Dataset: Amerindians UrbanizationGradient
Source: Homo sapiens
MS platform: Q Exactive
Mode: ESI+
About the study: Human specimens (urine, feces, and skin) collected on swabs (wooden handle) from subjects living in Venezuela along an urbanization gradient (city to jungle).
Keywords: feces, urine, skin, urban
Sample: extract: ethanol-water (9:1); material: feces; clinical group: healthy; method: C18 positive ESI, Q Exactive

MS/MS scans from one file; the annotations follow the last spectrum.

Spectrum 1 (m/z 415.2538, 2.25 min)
70.0654 1
73.0651 1
84.0808 1
86.0965 2
87.0442 5 C4H7O2+
89.0598 100 C4H9O2+
90.0631 1
107.0703 2 C4H11O3+
126.0913 1
131.0706 2 C6H11O3+
133.0859 52 C6H13O3+
177.1122 10 C8H17O4+
186.1125 2
415.2570 2 C18H39O10+ precursor
Spectrum 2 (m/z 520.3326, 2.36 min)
73.0651 2 C4H9O+
87.0441 8 C4H7O2+
89.0597 100 C4H9O2+ (piece *CCOCCO)
117.0909 1
131.0702 3 C6H11O3+
133.0859 60 C6H13O3+ (piece *CCOCCOCCO)
134.0893 1
175.0965 2 C8H15O4+
177.1121 15 C8H17O4+ (piece *CCOCCOCCOCCO)
221.1389 2 C10H21O5+ (piece *CCOCCOCCOCCOCCO)
283.1747 1
447.3475 1
503.3066 4 C22H47O12+ loss of NH3
Spectrum 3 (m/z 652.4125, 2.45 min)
73.0287 1
73.0651 2 C4H9O+
87.0442 13 C4H7O2+
89.0598 100 C4H9O2+
90.0630 2
107.0703 2
115.0754 3
117.0911 2 C6H13O2+
131.0703 4 C6H11O3+
133.0859 60 C6H13O3+
134.0892 1
175.0966 2 C8H15O4+
177.1121 15 C8H17O4+
221.1385 2 C10H21O5+
283.1747 1
447.3466 2
591.3591 1
Spectrum 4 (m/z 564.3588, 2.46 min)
73.0651 2 C4H9O+
87.0441 11 C4H7O2+
89.0597 100 C4H9O2+ (piece *CCOCCO)
90.0631 1
107.0703 1
117.0911 1 C6H13O2+
131.0703 4 C6H11O3+
133.0859 61 C6H13O3+ (piece *CCOCCOCCO)
134.0891 1
175.0965 2 C8H15O4+
177.1122 15 C8H17O4+ (piece *CCOCCOCCOCCO)
221.1386 2 C10H21O5+ (piece *CCOCCOCCOCCOCCO)
447.3477 2
547.3329 3 C24H51O13+ loss of NH3
Spectrum 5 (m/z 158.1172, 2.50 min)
55.0547 12 C4H7+
56.9653 2
69.0702 20 C5H9+ loss of C3H7NO2
70.0654 2
70.0736 1
71.0496 2
73.0651 2 C4H9O+ loss of C4H7NO
81.0701 2
83.0492 1
83.0857 11 C6H11+ loss of C2H5NO2
84.0890 1
91.0543 3 C7H7+ loss of CH9NO2
95.0855 4 C7H11+ loss of CH5NO2
97.0077 2
97.0648 47 C6H9O+ loss of C2H7NO
97.1012 12 C7H13+ loss of CH3NO2
98.0681 1
98.0966 1
106.9921 2
111.0805 2
112.1118 2 C7H14N+ loss of CH2O2
125.0026 5
128.9504 1
129.0699 4
131.0856 5
140.1068 3 C8H14NO+ loss of H2O
141.0910 2 C8H13O2+ loss of NH3
158.1177 100 C8H16NO2+ precursor
Spectrum 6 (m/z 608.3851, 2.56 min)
73.0651 2 C4H9O+
87.0441 12 C4H7O2+
89.0597 100 C4H9O2+
90.0630 2
107.0702 2
117.0909 1 C6H13O2+
131.0703 3
133.0859 57 C6H13O3+
134.0891 1
175.0967 2
177.1121 15 C8H17O4+
221.1385 2 C10H21O5+
447.3468 2
591.3588 2
Spectrum 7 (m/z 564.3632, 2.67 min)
70.0655 3
72.0810 1
73.0650 2
84.0808 3
86.0966 3
87.0441 42 C4H7O2+
88.0475 6
89.0598 100 C4H9O2+
90.0631 3
107.0703 2
117.0911 1
120.0805 1
126.0912 2
131.0703 4
133.0859 58 C6H13O3+
134.0891 3
164.0706 5 C9H10NO2+
175.0968 1
177.1121 14 C8H17O4+
178.1159 1
180.1019 24 C10H14NO2+
181.1055 4
182.0811 5 C9H12NO3+
221.1387 2
283.1754 1
305.1854 1
447.3468 4
547.3349 3
Spectrum 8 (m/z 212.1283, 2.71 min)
55.0547 32 C4H7+
69.0702 7 C5H9+
81.0700 7 C6H9+
83.0857 69 C6H11+
93.0699 6 C7H9+
95.0855 8 C7H11+
97.1012 9 C7H13+
98.0601 8 C5H8NO+
107.0855 7 C8H11+
109.0649 6 C7H9O+
109.1012 15 C8H13+
119.0856 6 C9H11+ loss of C2H7NO3
121.1012 5
123.1169 5 C9H15+ loss of C2H3NO3
124.0758 11 C7H10NO+ loss of C4H8O2
124.1121 14 C8H14N+ loss of C3H4O3
126.0913 100 C7H12NO+ loss of C4H6O2
133.1012 7 C10H13+ loss of CH5NO3
135.1168 12 C10H15+ loss of CH3NO3
138.0913 13 C8H12NO+ loss of C3H6O2
138.1277 15 C9H16N+ loss of C2H2O3
152.1068 13 C9H14NO+ loss of C2H4O2
165.1514 5
166.1227 48 C10H16NO+ loss of CH2O2
167.0704 6 C9H11O3+ loss of C2H7N
180.0617 8
194.1175 64 C11H16NO2+ loss of H2O
212.1282 50 C11H18NO3+ precursor
Spectrum 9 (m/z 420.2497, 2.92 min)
55.0548 8 C4H7+
60.0449 12 C2H6NO+
70.0655 7 C4H8N+
72.0811 33 C4H10N+
83.0857 14 C6H11+
84.0810 4 C5H10N+
86.0965 5 C5H12N+
108.0808 13 C7H10N+
126.0914 19 C7H12NO+
128.0706 20 C6H10NO2+
134.0963 5 C9H12N+
136.0618 4
150.0913 10 C9H12NO+
166.0862 5 C9H12NO2+
168.1020 48 C9H14NO2+
180.1019 15 C10H14NO2+
194.1046 26 C10H14N2O2+•
194.1183 6 C11H16NO2+
229.1434 7 C12H21O4+
234.1491 5 C14H20NO2+
249.1597 34 C14H21N2O2+
277.1543 27 C15H21N2O3+
293.1841 6
295.1652 41 C15H23N2O4+
303.1698 8 C17H23N2O3+
321.1805 20 C17H25N2O4+ loss of C5H9NO
374.2439 8 C21H32N3O3+ loss of CH2O2
420.2488 100 C22H34N3O5+ precursor
Spectrum 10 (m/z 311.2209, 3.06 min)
55.0548 29 C4H7+
67.0546 26 C5H7+
71.0495 23 C4H7O+
81.0700 53 C6H9+
83.0856 40 C6H11+
93.0700 48 C7H9+
95.0855 53 C7H11+
99.0441 30 C5H7O2+
99.0804 31 C6H11O+
105.0699 33 C8H9+
107.0856 59 C8H11+
109.1012 36 C8H13+
111.0804 39 C7H11O+
119.0856 40 C9H11+
121.1012 48
123.0804 31 C8H11O+
125.0961 100 C8H13O+
127.1117 36 C8H15O+
131.0855 26 C10H11+
133.1011 41 C10H13+
145.1013 31 C11H13+
147.1169 34 C11H15+
149.0963 31 C10H13O+
151.1119 27 C10H15O+
155.1065 24 C9H15O2+
257.1904 27 C18H25O+ loss of 3 H2O
275.1999 89 C18H27O2+ loss of 2 H2O
293.2096 48 C18H29O3+ loss of H2O
Spectrum 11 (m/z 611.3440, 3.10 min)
55.0547 5 C4H7+
83.0856 10 C6H11+
86.0965 3
126.0913 11 C7H12NO+
166.0862 5 C9H12NO2+
168.1020 5 C9H14NO2+
180.1019 25 C10H14NO2+
194.0812 8 C10H12NO3+
231.1129 4 C13H15N2O2+
245.1284 5 C14H17N2O2+
271.1435 3
273.1597 3
285.1591 9 C17H21N2O2+
289.1539 6 C16H21N2O3+
301.1539 35 C17H21N2O3+
303.1696 8 C17H23N2O3+
329.1492 10 C18H21N2O4+
331.1645 3
343.1653 36 C19H23N2O4+
344.1733 100 C19H24N2O4+•
345.1779 10
467.2391 4
468.2491 90 C26H34N3O5+
469.2530 13
486.2593 4
593.3334 51 C33H45N4O6+ loss of H2O
594.3371 6
611.3434 8 C33H47N4O7+ precursor
Spectrum 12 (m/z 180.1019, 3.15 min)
56.9653 9
91.0542 1 C7H7+ loss of C3H7NO2
93.0699 1 C7H9+ loss of C3H5NO2
95.0492 1
95.0854 1 C7H11+ loss of C3H3NO2
97.9913 4
105.0701 1 C8H9+ loss of C2H5NO2
107.0728 1
107.0852 1 C8H11+ loss of C2H3NO2
110.0964 2 C7H12N+ loss of C3H2O2
116.0018 3
119.0492 1
119.0854 2 C9H11+ loss of CH3NO2
120.0526 1
120.0807 11 C8H10N+ loss of C2H4O2
121.0649 2 C8H9O+ loss of C2H5NO
121.0886 8
123.0803 1
133.1010 1
134.0964 3 C9H12N+ loss of CH2O2
135.0807 1 C9H11O+ loss of CH3NO
135.1038 1
136.1121 4 C9H14N+ loss of CO2
137.0596 1 C8H9O2+ loss of C2H5N
138.0913 15 C8H12NO+ loss of C2H2O
161.0596 1
162.0912 5 C10H12NO+ loss of H2O
180.1019 100 C10H14NO2+ precursor
Spectrum 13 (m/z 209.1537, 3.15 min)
71.0494 25 C4H7O+
81.0700 20 C6H9+
83.0493 28 C5H7O+
84.9598 20
93.0699 35 C7H9+
95.0855 10 C7H11+
99.0441 100 C5H7O2+
99.0804 59 C6H11O+
105.0699 11 C8H9+
107.0855 18 C8H11+
109.0648 18 C7H9O+
109.1012 20 C8H13+
111.0804 26 C7H11O+ loss of C6H10O
119.0855 12 C9H11+ loss of C4H10O2
121.1012 15
127.0753 26 C7H11O2+ loss of C6H10
131.0854 10 C10H11+ loss of C3H10O2
133.1011 47 C10H13+ loss of C3H8O2
135.0804 13 C9H11O+ loss of C4H10O
137.0960 12 C9H13O+ loss of C4H8O
149.0598 10
149.0961 15 C10H13O+ loss of C3H8O
149.1325 13 C11H17+ loss of C2H4O2
151.1116 17 C10H15O+ loss of C3H6O
153.0910 68 C9H13O2+ loss of C4H8
165.1274 24 C11H17O+ loss of C2H4O
173.1324 16 C13H17+ loss of 2 H2O
209.1534 21 C13H21O2+ precursor
Spectrum 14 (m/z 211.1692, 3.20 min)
55.0547 7 C4H7+
67.0546 8 C5H7+
69.0338 6 C4H5O+
69.0702 13 C5H9+
81.0700 16 C6H9+
83.0493 12 C5H7O+
83.0856 12 C6H11+
85.0649 4 C5H9O+
93.0699 9 C7H9+
95.0855 34 C7H11+
99.0804 5 C6H11O+
105.0699 6 C8H9+
107.0855 21 C8H11+
109.0648 12 C7H9O+
109.1012 100 C8H13+
119.0855 26
121.1011 12
123.0804 13 C8H11O+ loss of C5H12O
123.1167 10 C9H15+ loss of C4H8O2
126.0913 5
133.1011 23 C10H13+ loss of C3H10O2
135.1167 87 C10H15+ loss of C3H8O2
137.0960 19 C9H13O+ loss of C4H10O
149.1325 8 C11H17+ loss of C2H6O2
151.1117 12 C10H15O+ loss of C3H8O
151.1481 14 C11H19+ loss of C2H4O2
175.1481 29 C13H19+ loss of 2 H2O
193.1586 22 C13H21O+ loss of H2O
Spectrum 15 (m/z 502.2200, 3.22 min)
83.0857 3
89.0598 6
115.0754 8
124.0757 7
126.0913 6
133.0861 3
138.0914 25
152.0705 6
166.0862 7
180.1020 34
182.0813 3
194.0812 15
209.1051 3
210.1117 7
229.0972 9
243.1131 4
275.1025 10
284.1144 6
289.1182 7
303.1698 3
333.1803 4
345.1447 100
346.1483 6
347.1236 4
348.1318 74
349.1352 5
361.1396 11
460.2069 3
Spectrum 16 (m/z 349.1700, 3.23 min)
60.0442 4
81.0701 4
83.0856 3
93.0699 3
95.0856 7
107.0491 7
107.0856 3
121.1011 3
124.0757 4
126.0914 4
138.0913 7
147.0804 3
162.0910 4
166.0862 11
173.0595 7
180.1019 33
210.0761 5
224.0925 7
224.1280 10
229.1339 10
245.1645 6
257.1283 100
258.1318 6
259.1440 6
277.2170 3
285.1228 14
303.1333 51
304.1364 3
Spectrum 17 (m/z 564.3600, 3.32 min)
55.0548 2
70.0654 3
83.0855 4
84.0809 2
86.0965 2
87.0442 10 C4H7O2+
89.0598 100 C4H9O2+
107.0703 2
126.0914 12
131.0703 4
133.0860 58 C6H13O3+
137.0598 2
138.0550 7
168.1020 2
177.1122 15 C8H17O4+
180.1020 27 C10H14NO2+
181.1057 3
185.1284 3
221.1389 2
263.1386 6
299.1747 9
300.1824 11 C15H26NO5+
305.1860 2
355.1503 3
447.2597 3
447.3476 3
547.3331 4 C24H51O13+ loss of NH3
564.3552 4 C24H54NO13+ precursor
Spectrum 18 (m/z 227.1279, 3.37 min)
55.0547 5 C4H7+
67.0546 6 C5H7+
69.0702 5 C5H9+
79.0544 11 C6H7+
81.0701 11 C6H9+
83.0857 10 C6H11+
93.0700 20 C7H9+
95.0492 4 C6H7O+
95.0856 31 C7H11+
97.0285 3
99.0441 5 C5H7O2+
105.0699 3
107.0492 8 C7H7O+
107.0856 21 C8H11+
109.1012 4 C8H13+
117.0698 5 C9H9+
119.0856 10 C9H11+
121.0648 4 C8H9O+
121.1012 15
125.0598 4 C7H9O2+
133.1012 3
135.1168 66 C10H15+ loss of C2H4O4
145.1012 33 C11H13+ loss of CH6O4
163.1118 100 C11H15O+ loss of CH2O2 + H2O
164.1153 4
181.1224 18 C11H17O2+ loss of CH2O2
209.1170 4
227.1280 88 C12H19O4+ precursor
Spectrum 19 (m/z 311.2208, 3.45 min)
55.0547 21 C4H7+
67.0546 24 C5H7+
71.0494 23 C4H7O+
81.0701 35 C6H9+
83.0857 28 C6H11+
93.0700 37 C7H9+
95.0855 49 C7H11+
99.0804 30 C6H11O+
105.0699 25 C8H9+
107.0855 48 C8H11+
109.1013 46 C8H13+
119.0856 29 C9H11+
121.1012 33
123.0803 28 C8H11O+
125.0962 100 C8H13O+
127.1118 33 C8H15O+
133.1012 31 C10H13+
135.1168 24 C10H15+
139.1117 34 C9H15O+
145.1012 20 C11H13+
147.1169 22 C11H15+
149.0960 21 C10H13O+
151.1118 29 C10H15O+
155.1066 31 C9H15O2+
163.1119 23 C11H15O+
165.1273 29 C11H17O+
275.2000 51 C18H27O2+ loss of 2 H2O
293.2106 57 C18H29O3+ loss of H2O
Spectrum 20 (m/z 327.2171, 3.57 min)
71.0858 31 C5H11+
81.0701 42 C6H9+
83.0857 27 C6H11+
89.0598 84
93.0700 34 C7H9+
95.0856 40 C7H11+
99.0805 41 C6H11O+
107.0856 37 C8H11+
109.1012 28 C8H13+
119.0856 32 C9H11+
121.1011 49
123.0805 28 C8H11O+
125.0962 34 C8H13O+
131.0856 29 C10H11+
133.0860 45
133.1011 40 C10H13+
145.1011 27 C11H13+
147.1168 28 C11H15+
149.0961 27 C10H13O+
163.1118 39 C11H15O+
175.1116 34 C12H15O+
177.0911 29 C11H13O2+
193.1221 28 C12H17O2+
223.0944 40
245.1896 25 C17H25O+ loss of CH6O4
273.1845 72 C18H25O2+ loss of 3 H2O
291.1949 100 C18H27O3+ loss of 2 H2O
309.2049 26 C18H29O4+ loss of H2O
Spectrum 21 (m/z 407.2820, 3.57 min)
81.0700 20 C6H9+
83.0857 13
93.0700 15 C7H9+
95.0856 19 C7H11+
105.0698 13 C8H9+
107.0856 16 C8H11+
109.1012 11 C8H13+
119.0855 11 C9H11+
121.1011 13
125.0961 17
133.1011 10 C10H13+
145.1012 23 C11H13+
147.1170 19 C11H15+
159.1170 19 C12H15+
161.1326 14 C12H17+
173.1324 11 C13H17+
197.1325 13 C15H17+
199.1480 13 C15H19+
213.1640 13 C16H21+
243.1379 23
255.1577 13
307.2410 26 C23H31+
325.2520 23 C23H33O+ loss of CH6O4
335.2369 28 C24H31O+ loss of H8O4
353.2477 100 C24H33O2+ loss of 3 H2O
371.2585 49 C24H35O3+ loss of 2 H2O
373.2230 12
389.2725 12
Spectrum 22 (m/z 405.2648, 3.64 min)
81.0701 38 C6H9+
93.0699 25 C7H9+
95.0856 36 C7H11+
105.0700 19 C8H9+
107.0856 35 C8H11+
109.1013 24 C8H13+
119.0856 28 C9H11+
121.1013 26
131.0856 20 C10H11+
133.1011 28 C10H13+
145.1013 62 C11H13+
147.1169 31 C11H15+
157.1014 20 C12H13+
159.1170 34 C12H15+
197.1326 34 C15H17+
199.1483 24 C15H19+
211.1480 20 C16H19+
236.1286 20
255.1583 20 C14H23O4+
293.2260 24 C22H29+
305.2254 29 C23H29+
323.2369 85 C23H31O+ loss of CH6O4
333.2214 29 C24H29O+ loss of H8O4
339.2316 23 C23H31O2+ loss of CH6O3
341.2482 85 C23H33O2+ loss of CH2O2 + H2O
351.2324 78 C24H31O2+ loss of 3 H2O
369.2429 100 C24H33O3+ loss of 2 H2O
387.2539 88 C24H35O4+ loss of H2O

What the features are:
1 (415.2538): Tentative: Nonaethylene glycol (C18H38O10, [M+H]+), O(CCO)CCOCCOCCOCCOCCOCCOCCOCCO, or a close isomer.
2 (520.3326): C22H46O12, seen as [M+NH4]+. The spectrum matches undecaethylene glycol, OCCOCCOCCOCCOCCOCCOCCOCCOCCOCCOCCO (MSI level 2).
3 (652.4125): C28H58O15, [M+NH4]+: HO-PEG14-OH or an isomer (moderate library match). OCCOCCOCCOCCOCCOCCOCCOCCOCCOCCOCCOCCOCCOCCO
4 (564.3588): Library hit: dodecaethylene glycol; C24H50O13; [M+NH4]+; OCCOCCOCCOCCOCCOCCOCCOCCOCCOCCOCCOCCO.
5 (158.1172): The ion is C8H16NO2+. (p = 1.00)
6 (608.3851): Tentative: HO-PEG13-OH (C26H54O14, [M+NH4]+), OCCOCCOCCOCCOCCOCCOCCOCCOCCOCCOCCOCCOCCO, or a close isomer.
7 (564.3632): The ion is C24H54NO13+. Class: Organooxygen compounds.
8 (212.1283): The ion is C11H18NO3+.
9 (420.2497): The ion is C22H34N3O5+. (p = 0.98)
10 (311.2209): The ion is C18H31O4+.
11 (611.3440): C33H47N4O7+; most likely C33H46N4O7 as [M+H]+. No structure assigned. (p = 0.97)
12 (180.1019): The ion is C10H14NO2+. Possibly formed in the source. (p = 0.99)
13 (209.1537): The ion is C13H21O2+. (p = 1.00)
14 (211.1692): The ion is C13H23O2+.
15 (502.2200): Unassigned.
16 (349.1700): Unassigned.
17 (564.3600): The ion is C24H54NO13+. (p = 1.00)
18 (227.1279): The ion is C12H19O4+.
19 (311.2208): The ion is C18H31O4+. (p = 1.00)
20 (327.2171): C18H31O5+; most likely C18H30O5 as [M+H]+. No structure assigned.
21 (407.2820): C24H38O5, [M+H]+: 3-alpha-7-beta-12-keto or an isomer (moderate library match). CC(CCC(=O)O)C1CCC2C3C(O)CC4CC(O)CCC4(C)C3CC(=O)C12C
22 (405.2648): C24H37O5+; most likely C24H36O5 as [M+H]+. No structure assigned.
